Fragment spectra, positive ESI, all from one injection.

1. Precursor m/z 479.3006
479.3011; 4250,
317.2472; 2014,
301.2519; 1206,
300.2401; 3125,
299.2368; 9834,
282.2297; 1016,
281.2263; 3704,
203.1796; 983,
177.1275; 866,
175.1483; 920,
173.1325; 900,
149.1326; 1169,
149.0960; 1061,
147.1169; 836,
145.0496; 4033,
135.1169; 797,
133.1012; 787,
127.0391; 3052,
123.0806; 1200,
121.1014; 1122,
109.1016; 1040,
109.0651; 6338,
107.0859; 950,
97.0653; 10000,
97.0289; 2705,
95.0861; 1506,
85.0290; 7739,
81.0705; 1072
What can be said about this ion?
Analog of testosterone glucoside (CC12CCC(=O)C=C1CCC1C2CCC2(C)C(OC3OC(CO)C(O)C(O)C3O)CCC12); mass difference +28.0313, +C2H4. Ion C27H43O7+, neutral C27H42O7. The scaffold is a hypothesis. RT = 3.8 min.
Fragment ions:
479.3011 C27H43O7+ (precursor)
317.2472 C21H33O2+ (C6H10O5 lost)
299.2368 C21H31O+ (C6H12O6 lost)
281.2263 C21H29+ (C6H14O7 lost)
203.1796 C15H23+
175.1483 C13H19+
173.1325 C13H17+
149.1326 C11H17+
147.1169 C11H15+
145.0496 C6H9O4+
135.1169 C10H15+
133.1012 C10H13+
127.0391 C6H7O3+
123.0806 C8H11O+
109.1016 C8H13+
109.0651 C7H9O+
107.0859 C8H11+
97.0653 C6H9O+
97.0289 C5H5O2+
95.0861 C7H11+
85.0290 C4H5O2+
81.0705 C6H9+

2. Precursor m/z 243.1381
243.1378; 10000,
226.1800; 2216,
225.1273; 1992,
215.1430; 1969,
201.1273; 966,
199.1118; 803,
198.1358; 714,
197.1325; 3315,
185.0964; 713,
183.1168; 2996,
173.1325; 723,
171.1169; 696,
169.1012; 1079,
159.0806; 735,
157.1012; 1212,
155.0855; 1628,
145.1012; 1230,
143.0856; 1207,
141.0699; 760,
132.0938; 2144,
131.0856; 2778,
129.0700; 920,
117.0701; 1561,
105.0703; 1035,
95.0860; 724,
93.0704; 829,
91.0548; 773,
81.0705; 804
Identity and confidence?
Ion formula C16H19O2+; adduct and structure open. RT = 3.8 min.
Fragment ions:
243.1378 C16H19O2+ (precursor)
225.1273 C16H17O+ (H2O lost)
215.1430 C15H19O+ (CO lost)
201.1273 C14H17O+ (C2H2O lost)
199.1118 C14H15O+ (C2H4O lost)
197.1325 C15H17+ (CH2O2 lost)
185.0964 C13H13O+ (C3H6O lost)
183.1168 C14H15+ (C2H4O2 lost)
173.1325 C13H17+ (C3H2O2 lost)
171.1169 C13H15+ (C3H4O2 lost)
169.1012 C13H13+ (C3H6O2 lost)
159.0806 C11H11O+ (C5H8O lost)
157.1012 C12H13+ (C4H6O2 lost)
155.0855 C12H11+ (C4H8O2 lost)
145.1012 C11H13+ (C5H6O2 lost)
143.0856 C11H11+ (C5H8O2 lost)
141.0699 C11H9+ (C5H10O2 lost)
132.0938 C10H12+•
131.0856 C10H11+ (C6H8O2 lost)
129.0700 C10H9+ (C6H10O2 lost)
117.0701 C9H9+ (C7H10O2 lost)
105.0703 C8H9+ (C8H10O2 lost)
95.0860 C7H11+ (C9H8O2 lost)
93.0704 C7H9+ (C9H10O2 lost)
91.0548 C7H7+ (C9H12O2 lost)
81.0705 C6H9+ (C10H10O2 lost)

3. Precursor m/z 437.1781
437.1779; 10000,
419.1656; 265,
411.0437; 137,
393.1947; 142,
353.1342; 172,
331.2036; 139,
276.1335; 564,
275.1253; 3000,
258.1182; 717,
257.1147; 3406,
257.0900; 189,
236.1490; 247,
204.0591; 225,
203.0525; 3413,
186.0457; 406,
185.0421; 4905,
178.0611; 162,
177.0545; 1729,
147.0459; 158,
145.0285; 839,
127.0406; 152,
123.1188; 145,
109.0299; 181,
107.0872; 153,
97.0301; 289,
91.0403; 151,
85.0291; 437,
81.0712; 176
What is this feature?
Ion C20H30NaO9+, likely [M+Na]+ of C20H30O9; structure open. RT = 3.8 min.
Fragment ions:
437.1779 C20H30NaO9+ (precursor)
276.1335 C14H21NaO4+•
275.1253 C14H20NaO4+ (C6H10O5 lost)
257.1147 C14H18NaO3+ (C6H12O6 lost)
203.0525 C6H12NaO6+
185.0421 C6H10NaO5+
177.0545 C10H9O3+
145.0285 C9H5O2+
85.0291 C4H5O2+

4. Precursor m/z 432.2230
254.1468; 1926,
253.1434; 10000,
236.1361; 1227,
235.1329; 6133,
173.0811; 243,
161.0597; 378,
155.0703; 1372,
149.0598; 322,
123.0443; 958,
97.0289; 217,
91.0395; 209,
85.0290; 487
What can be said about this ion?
Ion C20H34NO9+, likely [M+NH4]+ of C20H30O9; structure open. Likely class: Organooxygen compounds. RT = 3.8 min.
Fragment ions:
253.1434 C14H21O4+ (C6H13NO5 lost)
235.1329 C14H19O3+ (C6H15NO6 lost)
155.0703 C8H11O3+
123.0443 C7H7O2+
85.0290 C4H5O2+
Possible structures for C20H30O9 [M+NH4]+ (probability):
CCCCCCCc1cc(OC2OC(CO)C(O)C(O)C2O)cc(O)c1C(=O)O (in silico) (0.15)
CCCCCCCc1cc(O)cc(OC2OC(CO)C(O)C(O)C2O)c1C(=O)O (in silico) (0.03)
none of these (0.82)

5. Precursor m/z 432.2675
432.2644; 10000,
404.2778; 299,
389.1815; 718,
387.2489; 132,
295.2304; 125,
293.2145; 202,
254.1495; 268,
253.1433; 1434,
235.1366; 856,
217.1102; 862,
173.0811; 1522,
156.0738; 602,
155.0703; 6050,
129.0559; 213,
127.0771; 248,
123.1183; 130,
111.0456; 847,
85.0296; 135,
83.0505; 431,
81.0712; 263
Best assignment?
Unknown. RT = 3.7 min

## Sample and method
Sample origin: Zea mays
Mass spectrometer: Q-Exactive
Study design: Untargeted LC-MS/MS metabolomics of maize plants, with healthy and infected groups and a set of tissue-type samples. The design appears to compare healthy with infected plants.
This injection: health: healthy; method: Q-Exactive LC-MS/MS
Project: 3D-Maize I
Tags: Maize, Metabolomics, LC-MS/MS
Repository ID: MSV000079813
